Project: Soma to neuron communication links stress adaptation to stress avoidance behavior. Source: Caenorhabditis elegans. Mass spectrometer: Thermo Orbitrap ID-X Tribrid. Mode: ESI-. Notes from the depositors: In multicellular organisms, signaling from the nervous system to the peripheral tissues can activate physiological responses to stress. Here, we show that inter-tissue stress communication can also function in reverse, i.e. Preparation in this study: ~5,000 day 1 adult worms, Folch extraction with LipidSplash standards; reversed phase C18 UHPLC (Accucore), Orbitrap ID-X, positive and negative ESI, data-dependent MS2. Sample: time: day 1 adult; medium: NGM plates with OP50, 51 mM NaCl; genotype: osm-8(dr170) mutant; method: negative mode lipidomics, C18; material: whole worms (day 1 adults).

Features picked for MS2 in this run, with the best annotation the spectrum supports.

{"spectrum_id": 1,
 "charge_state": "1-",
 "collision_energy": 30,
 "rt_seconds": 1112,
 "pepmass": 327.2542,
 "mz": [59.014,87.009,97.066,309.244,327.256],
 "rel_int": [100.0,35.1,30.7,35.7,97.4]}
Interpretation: The ion is C19H35O4-. Estimated probability 0.98.

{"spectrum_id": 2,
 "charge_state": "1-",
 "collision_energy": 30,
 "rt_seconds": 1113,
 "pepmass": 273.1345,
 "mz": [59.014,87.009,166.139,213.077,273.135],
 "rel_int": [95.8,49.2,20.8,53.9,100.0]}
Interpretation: The ion is C13H21O6-. Estimated probability 0.99.

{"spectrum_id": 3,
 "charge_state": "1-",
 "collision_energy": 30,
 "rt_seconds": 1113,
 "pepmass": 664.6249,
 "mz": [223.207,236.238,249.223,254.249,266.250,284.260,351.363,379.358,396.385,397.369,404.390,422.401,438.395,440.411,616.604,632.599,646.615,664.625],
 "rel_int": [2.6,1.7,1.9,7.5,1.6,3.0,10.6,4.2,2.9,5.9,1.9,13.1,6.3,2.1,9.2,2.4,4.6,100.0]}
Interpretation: The ion is C42H82NO4-. Estimated probability 1.00.

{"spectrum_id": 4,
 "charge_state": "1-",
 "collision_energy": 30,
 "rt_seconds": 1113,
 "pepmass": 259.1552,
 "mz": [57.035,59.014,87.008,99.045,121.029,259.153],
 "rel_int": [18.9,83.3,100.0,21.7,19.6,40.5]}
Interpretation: The ion is C13H23O5-. Estimated probability 1.00.

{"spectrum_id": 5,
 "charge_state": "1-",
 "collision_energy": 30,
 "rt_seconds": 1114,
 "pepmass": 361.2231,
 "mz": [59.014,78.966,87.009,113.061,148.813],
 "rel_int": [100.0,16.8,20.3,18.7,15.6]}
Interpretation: The ion is C18H33O7-. Estimated probability 0.98.

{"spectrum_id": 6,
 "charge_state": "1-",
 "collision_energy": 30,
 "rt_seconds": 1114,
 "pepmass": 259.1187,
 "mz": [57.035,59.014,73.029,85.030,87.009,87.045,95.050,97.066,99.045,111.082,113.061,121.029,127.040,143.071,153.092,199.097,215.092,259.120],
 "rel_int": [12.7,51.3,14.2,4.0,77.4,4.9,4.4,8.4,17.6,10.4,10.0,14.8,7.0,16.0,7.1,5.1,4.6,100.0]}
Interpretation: The ion is C12H19O6-. Estimated probability 0.99.

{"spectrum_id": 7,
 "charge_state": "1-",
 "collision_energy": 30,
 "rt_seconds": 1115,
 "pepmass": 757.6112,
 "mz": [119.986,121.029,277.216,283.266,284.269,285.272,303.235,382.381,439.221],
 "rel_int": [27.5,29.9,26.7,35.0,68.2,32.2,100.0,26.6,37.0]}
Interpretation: Unassigned.

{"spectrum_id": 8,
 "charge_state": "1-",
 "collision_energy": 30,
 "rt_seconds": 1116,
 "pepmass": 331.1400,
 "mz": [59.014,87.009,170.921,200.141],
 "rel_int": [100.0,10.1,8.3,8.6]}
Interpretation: The ion is C15H23O8-. Estimated probability 0.91.

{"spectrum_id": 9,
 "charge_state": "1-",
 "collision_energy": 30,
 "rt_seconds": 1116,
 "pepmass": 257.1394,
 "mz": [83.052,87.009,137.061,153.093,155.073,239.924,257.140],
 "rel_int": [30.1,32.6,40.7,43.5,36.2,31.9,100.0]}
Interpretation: The ion is C13H21O5-. Estimated probability 0.93.

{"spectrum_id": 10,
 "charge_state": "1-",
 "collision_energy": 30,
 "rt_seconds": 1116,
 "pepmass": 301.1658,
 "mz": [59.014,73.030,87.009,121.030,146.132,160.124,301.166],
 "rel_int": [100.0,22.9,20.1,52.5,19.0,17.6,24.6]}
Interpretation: The ion is C15H25O6-. Estimated probability 0.99.

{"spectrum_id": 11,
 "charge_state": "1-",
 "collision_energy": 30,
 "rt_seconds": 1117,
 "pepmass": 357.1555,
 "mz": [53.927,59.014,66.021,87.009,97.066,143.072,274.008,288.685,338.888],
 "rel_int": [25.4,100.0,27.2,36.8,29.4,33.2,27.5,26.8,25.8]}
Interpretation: The ion is C17H25O8-. Estimated probability 0.96.

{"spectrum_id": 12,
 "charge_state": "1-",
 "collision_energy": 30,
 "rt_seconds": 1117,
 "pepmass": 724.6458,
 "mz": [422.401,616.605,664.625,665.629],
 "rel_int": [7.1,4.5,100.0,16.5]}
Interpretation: C44H86NO6-; most likely C42H83NO4 as [M+CH3COO]-. No structure assigned. Class: Sphingolipids. Estimated probability 0.99.
